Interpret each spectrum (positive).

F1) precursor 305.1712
(82.066 | 5) [C5H8N+]; (84.081 | 5) [C5H10N+]; (86.097 | 8); (100.076 | 100) [C5H10NO+]
(116.071 | 11); (128.071 | 5) [C6H10NO2+]; (132.102 | 11); (146.081 | 79) [C6H12NO3+]
(158.118 | 4); (215.139 | 5) [C10H19N2O3+ (loss of C3H6O3)]; (241.155 | 6) [C12H21N2O3+ (loss of CH2O2 + H2O)]; (259.165 | 40) [C12H23N2O4+ (loss of CH2O2)]
(287.160 | 10) [C13H23N2O5+ (loss of H2O)]; (305.171 | 26) [C13H25N2O6+ precursor]
ID: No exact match. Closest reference: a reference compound, CC(NC(C(=O)O)C(C)O)C(=O)O ([M+H]+ 192.0866), shifted by +113.0841 (+C6H11NO). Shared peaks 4, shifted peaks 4. That gives C13H24N2O6 ([M+H]+). The formula is firmer than the structure. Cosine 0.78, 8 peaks. Eluted at 129 s.

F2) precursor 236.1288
(84.081 | 5) [C5H10N+]; (86.097 | 5) [C5H12N+]; (105.070 | 86) [C8H9+]; (116.071 | 6) [C5H10NO2+]
(134.097 | 9) [C9H12N+]; (146.096 | 3); (164.108 | 4) [C10H14NO+ (loss of C3H4O2)]; (176.107 | 4) [C11H14NO+ (loss of C2H4O2)]
(190.123 | 6) [C12H16NO+ (loss of CH2O2)]; (200.091 | 4); (218.102 | 10); (218.118 | 11) [C13H16NO2+ (loss of H2O)]
(218.139 | 14); (236.129 | 100) [C13H18NO3+ precursor]
ID: Best ion formula, uncertain: C13H18NO3+. Eluted at 131 s.

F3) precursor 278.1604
(81.034 | 6) [C5H5O+]; (96.045 | 3); (111.045 | 8) [C6H7O2+]; (133.050 | 5) [C5H9O4+]
(140.107 | 3); (166.123 | 7) [C10H16NO+]; (171.053 | 2); (172.061 | 3)
(186.076 | 8); (198.149 | 2); (204.087 | 20) [C8H14NO5+ (loss of C4H10O)]; (242.139 | 52) [C12H20NO4+ (loss of 2 H2O)]
(260.149 | 100) [C12H22NO5+ (loss of H2O)]; (278.160 | 37) [C12H24NO6+ precursor]
ID: Best ion formula, uncertain: C12H24NO6+. Eluted at 132 s.

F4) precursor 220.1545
(88.113 | 2); (90.056 | 4) [C3H8NO2+]; (100.113 | 4) [C6H14N+]; (105.070 | 15) [C8H9+]
(120.081 | 2); (130.123 | 2); (132.066 | 2); (142.123 | 3)
(146.081 | 18) [C6H12NO3+ (loss of C4H10O)]; (176.107 | 3); (184.133 | 4) [C10H18NO2+ (loss of 2 H2O)]; (202.106 | 2)
(202.144 | 100) [C10H20NO3+ (loss of H2O)]; (220.155 | 13) [C10H22NO4+ precursor]
ID: Likely formula C10H21NO4 ([M+H]+, ion C10H22NO4+). Eluted at 127 s.

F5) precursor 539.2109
(84.045 | 15) [C4H6NO+]; (96.045 | 6); (98.061 | 8); (108.045 | 16) [C6H6NO+]
(126.055 | 100) [C6H8NO2+]; (138.055 | 76) [C7H8NO2+]; (168.066 | 70) [C8H10NO3+]; (186.077 | 11)
(210.076 | 6); (213.124 | 6); (228.087 | 17) [C10H14NO5+]; (246.097 | 65) [C10H16NO6+]
(264.108 | 6); (276.108 | 6)
ID: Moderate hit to (DAG)(NAM)-None, CC(=O)NC1C(OC2C(CO)OC(O)C(NC(C)=O)C2OC(C)C(=O)O)OC(COC(C)=O)C(O)C1O; C21H34N2O14 as [M+H]+. The formula is firmer than the structure. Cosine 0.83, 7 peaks. Eluted at 127 s.

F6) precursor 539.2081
(84.045 | 14) [C4H6NO+]; (98.061 | 6); (108.045 | 15) [C6H6NO+]; (109.029 | 6)
(126.055 | 100) [C6H8NO2+]; (138.055 | 71) [C7H8NO2+]; (168.066 | 71) [C8H10NO3+]; (186.076 | 10)
(210.076 | 6); (213.124 | 6); (228.087 | 19) [C10H14NO5+]; (246.097 | 60) [C10H16NO6+]
(264.108 | 7); (276.108 | 6)
ID: Formula C21H34N2O14, ion [M+H]+. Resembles (DAG)(NAM)-None (CC(=O)NC1C(OC2C(CO)OC(O)C(NC(C)=O)C2OC(C)C(=O)O)OC(COC(C)=O)C(O)C1O) but not peak for peak; possibly an isomer. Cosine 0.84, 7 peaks. Eluted at 128 s.

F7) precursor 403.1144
(134.097 | 10) [C9H12N+]; (152.071 | 9) [C8H10NO2+]; (162.055 | 82) [C9H8NO2+]; (178.050 | 21) [C9H8NO3+]
(198.076 | 19) [C9H12NO4+]; (204.066 | 10) [C11H10NO3+]; (280.085 | 15) [C16H12N2O3+•]; (294.076 | 15) [C17H12NO4+]
(321.087 | 11) [C18H13N2O4+ (loss of CH6O4)]; (322.071 | 20) [C18H12NO5+ (loss of CH7NO3)]; (339.098 | 100) [C18H15N2O5+ (loss of CH2O2 + H2O)]; (357.108 | 9) [C18H17N2O6+ (loss of CH2O2)]
(385.104 | 13) [C19H17N2O7+ (loss of H2O)]; (403.114 | 47) [C19H19N2O8+ precursor]
ID: Likely formula C19H18N2O8 ([M+H]+, ion C19H19N2O8+). Likely class: Carboxylic acids and derivatives. Eluted at 127 s.

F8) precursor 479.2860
(116.071 | 1); (138.053 | 13) [C5H9NNaO2+]; (154.084 | 12) [C6H13NNaO2+]; (251.137 | 100)
(264.179 | 1)
ID: Ion formula C22H40N4NaO6+; adduct and structure open. Eluted at 130 s.

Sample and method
Organism or sample type: Mus musculus
Instrument: Q Exactive
Study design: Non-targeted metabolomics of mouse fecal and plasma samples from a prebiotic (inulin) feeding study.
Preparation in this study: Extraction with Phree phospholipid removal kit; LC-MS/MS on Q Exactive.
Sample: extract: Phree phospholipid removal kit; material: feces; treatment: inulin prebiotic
Project: Plasma and Fecal Samples
Keywords: metabolomics, plasma
MassIVE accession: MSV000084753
